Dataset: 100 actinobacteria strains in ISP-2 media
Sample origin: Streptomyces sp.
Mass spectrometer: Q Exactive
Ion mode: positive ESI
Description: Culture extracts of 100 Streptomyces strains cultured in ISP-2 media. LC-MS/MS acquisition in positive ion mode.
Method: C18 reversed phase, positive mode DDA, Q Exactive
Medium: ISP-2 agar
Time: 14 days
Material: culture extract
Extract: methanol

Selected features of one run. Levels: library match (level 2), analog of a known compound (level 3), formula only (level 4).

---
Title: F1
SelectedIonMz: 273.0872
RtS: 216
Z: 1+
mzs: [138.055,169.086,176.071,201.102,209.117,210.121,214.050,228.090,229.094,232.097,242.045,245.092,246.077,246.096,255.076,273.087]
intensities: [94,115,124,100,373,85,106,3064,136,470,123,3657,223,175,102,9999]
Likely formula C14H12N2O4 ([M+H]+, ion C14H13N2O4+). Estimated probability 0.90.
Chance of each structure for C14H12N2O4 [M+H]+: O=C(O)Cc1ccc(-c2ccc(CC(=O)O)cn2)nc1, p=0.35; none of these, p=0.65

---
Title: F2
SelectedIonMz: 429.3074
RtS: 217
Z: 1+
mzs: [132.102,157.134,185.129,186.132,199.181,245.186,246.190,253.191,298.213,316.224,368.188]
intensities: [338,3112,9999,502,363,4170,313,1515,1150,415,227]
Fragments: 245.186 C12H25N2O3+, 185.129 C9H17N2O2+, 157.134 C8H17N2O+. Likely formula C21H40N4O5 ([M+H]+, ion C21H41N4O5+). Estimated probability 0.98.

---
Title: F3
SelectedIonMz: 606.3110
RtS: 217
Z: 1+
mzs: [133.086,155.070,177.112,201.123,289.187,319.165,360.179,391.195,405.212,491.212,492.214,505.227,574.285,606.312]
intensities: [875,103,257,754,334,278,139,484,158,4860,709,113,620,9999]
The ion is C27H45N5NaO9+. Another ion of the same compound would help confirm this. Estimated probability 0.98.

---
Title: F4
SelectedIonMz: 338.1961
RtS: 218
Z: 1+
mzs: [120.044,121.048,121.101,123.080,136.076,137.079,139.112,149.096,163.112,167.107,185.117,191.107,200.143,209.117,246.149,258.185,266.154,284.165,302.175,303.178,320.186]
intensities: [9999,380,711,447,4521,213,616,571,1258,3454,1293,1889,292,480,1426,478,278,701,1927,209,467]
Fragment formulas: 136.076 C8H10NO+, 120.044 C7H6NO+. [M+H]+, C18H27NO5, CC(CC(C)C(O)C(C)C(=O)O)C(O)CC(=O)c1ccc(N)cc1, 9-(4-Aminophenyl)-3,7-dihydroxy-2,4,6-trimethyl-9-oxo-nonanoic acid [level 2]

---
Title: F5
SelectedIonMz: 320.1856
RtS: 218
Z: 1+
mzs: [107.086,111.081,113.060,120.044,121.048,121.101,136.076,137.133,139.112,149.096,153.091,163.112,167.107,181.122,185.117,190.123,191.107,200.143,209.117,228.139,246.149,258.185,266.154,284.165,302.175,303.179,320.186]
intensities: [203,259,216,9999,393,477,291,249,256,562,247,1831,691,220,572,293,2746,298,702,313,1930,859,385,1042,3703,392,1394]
Fragments: 302.175 C18H24NO3+, 120.044 C7H6NO+. The ion is C18H26NO4+. Estimated probability 1.00.

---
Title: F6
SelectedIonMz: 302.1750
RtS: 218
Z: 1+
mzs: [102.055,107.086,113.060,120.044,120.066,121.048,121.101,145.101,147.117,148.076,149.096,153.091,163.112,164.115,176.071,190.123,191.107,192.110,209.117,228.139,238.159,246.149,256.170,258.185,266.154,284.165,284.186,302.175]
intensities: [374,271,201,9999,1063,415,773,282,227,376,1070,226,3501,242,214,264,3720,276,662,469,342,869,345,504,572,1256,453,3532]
Peaks explained: 284.165 C18H22NO2+, 191.107 C12H15O2+, 163.112 C11H15O+, 149.096 C10H13O+, 120.066 C4H10NO3+, 120.044 C7H6NO+. The ion is C18H24NO3+. Estimated probability 1.00. May be an in-source fragment of F4.

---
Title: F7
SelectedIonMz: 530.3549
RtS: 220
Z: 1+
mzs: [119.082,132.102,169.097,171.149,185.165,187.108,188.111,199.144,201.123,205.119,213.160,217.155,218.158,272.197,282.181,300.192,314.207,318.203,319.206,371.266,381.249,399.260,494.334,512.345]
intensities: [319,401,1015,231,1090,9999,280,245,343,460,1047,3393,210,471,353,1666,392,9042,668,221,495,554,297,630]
Fragments: 318.203 C14H28N3O5+, 217.155 C10H21N2O3+, 187.108 C8H15N2O3+. Likely formula C25H47N5O7 ([M+H]+, ion C25H48N5O7+). Class: Carboxylic acids and derivatives. Estimated probability 1.00.

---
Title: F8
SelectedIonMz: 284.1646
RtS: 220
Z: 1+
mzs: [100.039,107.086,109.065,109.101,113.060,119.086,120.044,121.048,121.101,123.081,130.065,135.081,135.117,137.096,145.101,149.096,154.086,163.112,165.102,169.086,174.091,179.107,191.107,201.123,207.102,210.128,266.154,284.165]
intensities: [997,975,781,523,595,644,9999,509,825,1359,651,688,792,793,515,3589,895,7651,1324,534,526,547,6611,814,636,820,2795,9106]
Peaks explained: 163.112 C11H15O+, 120.044 C7H6NO+. Likely formula C18H21NO2 ([M+H]+, ion C18H22NO2+). Estimated probability 0.84.

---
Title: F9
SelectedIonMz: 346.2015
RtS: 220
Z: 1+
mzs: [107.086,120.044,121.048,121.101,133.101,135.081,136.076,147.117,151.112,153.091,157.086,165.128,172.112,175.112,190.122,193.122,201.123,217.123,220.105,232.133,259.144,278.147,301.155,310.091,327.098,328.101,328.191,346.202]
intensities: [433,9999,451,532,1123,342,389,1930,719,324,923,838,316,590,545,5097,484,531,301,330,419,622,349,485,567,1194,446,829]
Main product ions: 193.122 C12H17O2+, 165.128 C11H17O+, 157.086 C8H13O3+, 147.117 C11H15+, 133.101 C10H13+, 120.044 C7H6NO+. The ion is C20H28NO4+. Estimated probability 0.99.

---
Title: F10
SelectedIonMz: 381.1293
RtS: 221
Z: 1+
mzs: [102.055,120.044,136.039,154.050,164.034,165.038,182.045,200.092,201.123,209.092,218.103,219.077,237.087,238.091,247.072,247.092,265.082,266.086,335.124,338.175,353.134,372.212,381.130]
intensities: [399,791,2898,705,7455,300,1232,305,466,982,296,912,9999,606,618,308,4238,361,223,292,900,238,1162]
Fragments: 237.087 C11H13N2O4+, 164.034 C8H6NO3+. Likely formula C17H20N2O8 ([M+H]+, ion C17H21N2O8+). Estimated probability 0.94.
Chance of each structure for C17H20N2O8 [M+H]+: CC1OC(=O)C(NC(=O)c2cccc(NC=O)c2O)C(C)OC(=O)CC1O (in silico), p=0.11; none of these, p=0.89

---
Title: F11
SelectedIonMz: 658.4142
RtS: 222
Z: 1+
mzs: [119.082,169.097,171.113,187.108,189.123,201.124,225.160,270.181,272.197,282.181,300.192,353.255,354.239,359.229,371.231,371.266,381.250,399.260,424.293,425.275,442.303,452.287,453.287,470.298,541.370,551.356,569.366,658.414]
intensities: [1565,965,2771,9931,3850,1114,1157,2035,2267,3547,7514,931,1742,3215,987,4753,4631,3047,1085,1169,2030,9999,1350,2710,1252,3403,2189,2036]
Main product ions: 551.356 C27H47N6O6+, 371.266 C18H35N4O4+, 300.192 C14H26N3O4+, 282.181 C14H24N3O3+, 189.123 C8H17N2O3+, 187.108 C8H15N2O3+. Likely formula C30H55N7O9 ([M+H]+, ion C30H56N7O9+). Estimated probability 0.98.

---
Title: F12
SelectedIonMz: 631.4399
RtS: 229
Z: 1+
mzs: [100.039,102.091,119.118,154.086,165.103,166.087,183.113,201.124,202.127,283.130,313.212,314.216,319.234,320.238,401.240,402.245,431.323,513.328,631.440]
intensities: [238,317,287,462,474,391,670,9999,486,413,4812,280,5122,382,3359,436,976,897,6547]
Peaks explained: 431.323 C21H43N4O5+, 401.240 C18H33N4O6+, 319.234 C14H31N4O4+, 313.212 C16H29N2O4+. Ion formula probably C30H59N6O8+. Estimated probability 0.51.

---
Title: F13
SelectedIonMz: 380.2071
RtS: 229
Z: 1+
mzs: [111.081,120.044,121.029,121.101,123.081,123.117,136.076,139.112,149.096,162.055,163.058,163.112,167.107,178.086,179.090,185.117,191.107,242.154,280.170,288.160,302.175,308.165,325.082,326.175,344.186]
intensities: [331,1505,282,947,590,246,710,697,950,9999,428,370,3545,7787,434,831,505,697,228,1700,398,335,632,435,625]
Fragments: 178.086 C10H12NO2+, 162.055 C9H8NO2+. Level 3: related to the [M+H]+ ion of 9-(4-Aminophenyl)-3,7-dihydroxy-2,4,6-trimethyl-9-oxo-nonanoic acid, CC(CC(C)C(O)C(C)C(=O)O)C(O)CC(=O)c1ccc(N)cc1, with +C2H2O (+42.0106 Da). That gives C20H29NO6 ([M+H]+). Treat the relationship as a lead only.

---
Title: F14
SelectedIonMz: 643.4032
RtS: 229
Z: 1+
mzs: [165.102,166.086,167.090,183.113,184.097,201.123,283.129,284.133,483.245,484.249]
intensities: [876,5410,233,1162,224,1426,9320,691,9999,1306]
C30H55N6O9+ fits the precursor and fragments; [M+H]+ of C30H54N6O9. Structure not assigned.

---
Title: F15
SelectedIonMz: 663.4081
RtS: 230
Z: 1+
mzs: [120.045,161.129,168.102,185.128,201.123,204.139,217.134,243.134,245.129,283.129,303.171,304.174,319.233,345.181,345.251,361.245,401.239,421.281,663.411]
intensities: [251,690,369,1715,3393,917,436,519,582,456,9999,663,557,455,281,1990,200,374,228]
Fragments: 361.245 C16H33N4O5+, 303.171 C17H23N2O3+, 185.128 C9H17N2O2+. Likely formula C33H54N6O8 ([M+H]+, ion C33H55N6O8+). Estimated probability 0.97.
Chance of each structure for C33H54N6O8 [M+H]+: CC(=O)NCCCCCN(O)C(=O)CCC(=O)NCCCCCN(O)C(=O)CCC(=O)NCCCCCNC(=O)Cc1ccccc1 (in silico), p=0.10; none of these, p=0.90

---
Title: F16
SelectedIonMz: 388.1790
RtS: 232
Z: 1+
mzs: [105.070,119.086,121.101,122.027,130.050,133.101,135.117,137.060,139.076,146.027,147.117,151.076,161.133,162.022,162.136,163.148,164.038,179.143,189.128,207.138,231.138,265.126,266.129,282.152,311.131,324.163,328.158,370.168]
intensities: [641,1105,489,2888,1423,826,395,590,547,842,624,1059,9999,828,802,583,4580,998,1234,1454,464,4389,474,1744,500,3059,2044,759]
Fragments: 324.163 C17H26NO3S+, 265.126 C15H21O2S+, 164.038 C5H10NO3S+, 161.133 C12H17+. Likely formula C18H29NO6S ([M+H]+, ion C18H30NO6S+). Estimated probability 0.98.

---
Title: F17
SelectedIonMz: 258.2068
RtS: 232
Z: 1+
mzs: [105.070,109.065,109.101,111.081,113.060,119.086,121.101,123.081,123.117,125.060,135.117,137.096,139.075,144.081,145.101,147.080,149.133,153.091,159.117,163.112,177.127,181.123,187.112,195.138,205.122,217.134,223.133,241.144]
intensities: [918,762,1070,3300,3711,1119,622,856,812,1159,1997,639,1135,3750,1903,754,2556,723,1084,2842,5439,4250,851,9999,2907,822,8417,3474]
The ion is C14H28NO3+. Estimated probability 0.98.

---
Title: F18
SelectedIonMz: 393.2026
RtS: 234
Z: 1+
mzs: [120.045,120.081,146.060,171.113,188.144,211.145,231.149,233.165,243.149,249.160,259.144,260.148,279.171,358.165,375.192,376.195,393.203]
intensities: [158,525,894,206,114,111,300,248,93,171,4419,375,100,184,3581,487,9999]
Assigned ions: 375.192 C20H27N2O5+, 259.144 C15H19N2O2+, 233.165 C14H21N2O+, 231.149 C14H19N2O+, 146.060 C9H8NO+, 120.081 C8H10N+. Likely formula C20H28N2O6 ([M+H]+, ion C20H29N2O6+). Estimated probability 0.93.
Chance of each structure for C20H28N2O6 [M+H]+: Hunanamycin A, Cc1cc2c3c(c1C)C(C)(C)CCn3c(=O)c(=O)n2CC(O)C(O)C(O)CO, p=0.49; Cc1cc2nc(OCC(O)C(O)C(O)CO)c(=O)n3c2c(c1C)C(C)(C)CC3, p=0.17; none of these, p=0.34

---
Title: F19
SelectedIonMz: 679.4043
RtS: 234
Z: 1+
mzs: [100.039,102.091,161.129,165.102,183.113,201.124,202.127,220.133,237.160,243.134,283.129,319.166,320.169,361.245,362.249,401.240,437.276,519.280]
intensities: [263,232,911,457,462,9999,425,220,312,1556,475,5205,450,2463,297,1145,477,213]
Fragments: 361.245 C16H33N4O5+, 319.166 C17H23N2O4+, 243.134 C11H19N2O4+. Likely formula C33H54N6O9 ([M+H]+, ion C33H55N6O9+). Class: Benzene and substituted derivatives. Estimated probability 0.95.
Chance of each structure for C33H54N6O9 [M+H]+: CC(=O)N(O)CCCCCNC(=O)CCC(=O)N(O)CCCCCNC(=O)CCC(=O)N(O)CCCCCNC(=O)Cc1ccccc1, p=0.23; CC(=O)NCCCCCN(O)C(=O)CCC(=O)NCCCCCN(O)C(=O)CCC(=O)NCCCCCN(O)C(=O)Cc1ccccc1 (in silico), p=0.03; none of these, p=0.74

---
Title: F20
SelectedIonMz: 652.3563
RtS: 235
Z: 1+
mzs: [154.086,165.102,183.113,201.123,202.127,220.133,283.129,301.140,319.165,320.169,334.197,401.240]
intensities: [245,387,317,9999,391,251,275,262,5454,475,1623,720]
Peaks explained: 334.197 C14H28N3O6+, 319.165 C17H23N2O4+. Level 3: related to the [M+H]+ ion of MFO-1, CC(=O)N(O)CCCCCNC(=O)CCC(=O)N(O)CCCCCNC(=O)CCC(=O)N(O)CCCCC(=O)O, with +C6H4 (+76.0313 Da). So [M+H]+ of C31H49N5O10. The formula is firmer than the structure.

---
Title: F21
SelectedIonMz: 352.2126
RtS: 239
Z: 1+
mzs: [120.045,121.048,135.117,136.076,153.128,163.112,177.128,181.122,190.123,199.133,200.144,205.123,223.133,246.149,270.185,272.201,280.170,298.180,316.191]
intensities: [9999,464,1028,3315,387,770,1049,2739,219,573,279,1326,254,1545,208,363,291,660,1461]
Main product ions: 246.149 C15H20NO2+, 181.122 C11H17O2+, 136.076 C8H10NO+, 120.045 C7H6NO+. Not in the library, but it fragments like 9-(4-Aminophenyl)-3,7-dihydroxy-2,4,6-trimethyl-9-oxo-nonanoic acid (CC(CC(C)C(O)C(C)C(=O)O)C(O)CC(=O)c1ccc(N)cc1) offset by +14.0157 = +CH2. So [M+H]+ of C19H29NO5. Most simply one more CH2 (methylated form or homolog), position undetermined.

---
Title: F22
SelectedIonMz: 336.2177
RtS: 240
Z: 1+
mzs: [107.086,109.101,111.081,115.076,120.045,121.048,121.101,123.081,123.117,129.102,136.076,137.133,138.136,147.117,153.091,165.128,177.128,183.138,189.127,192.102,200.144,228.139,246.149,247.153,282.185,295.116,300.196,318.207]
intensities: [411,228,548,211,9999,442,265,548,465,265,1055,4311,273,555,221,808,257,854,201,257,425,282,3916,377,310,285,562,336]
Assigned ions: 137.133 C10H17+, 120.045 C7H6NO+. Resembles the [M+H]+ spectrum of 9-(4-Aminophenyl)-3,7-dihydroxy-2,4,6-trimethyl-9-oxo-nonanoic acid (CC(CC(C)C(O)C(C)C(=O)O)C(O)CC(=O)c1ccc(N)cc1, m/z 338.1962); the precursor differs by +CH2 -O. Formula C19H29NO4, [M+H]+. Treat the relationship as a lead only.
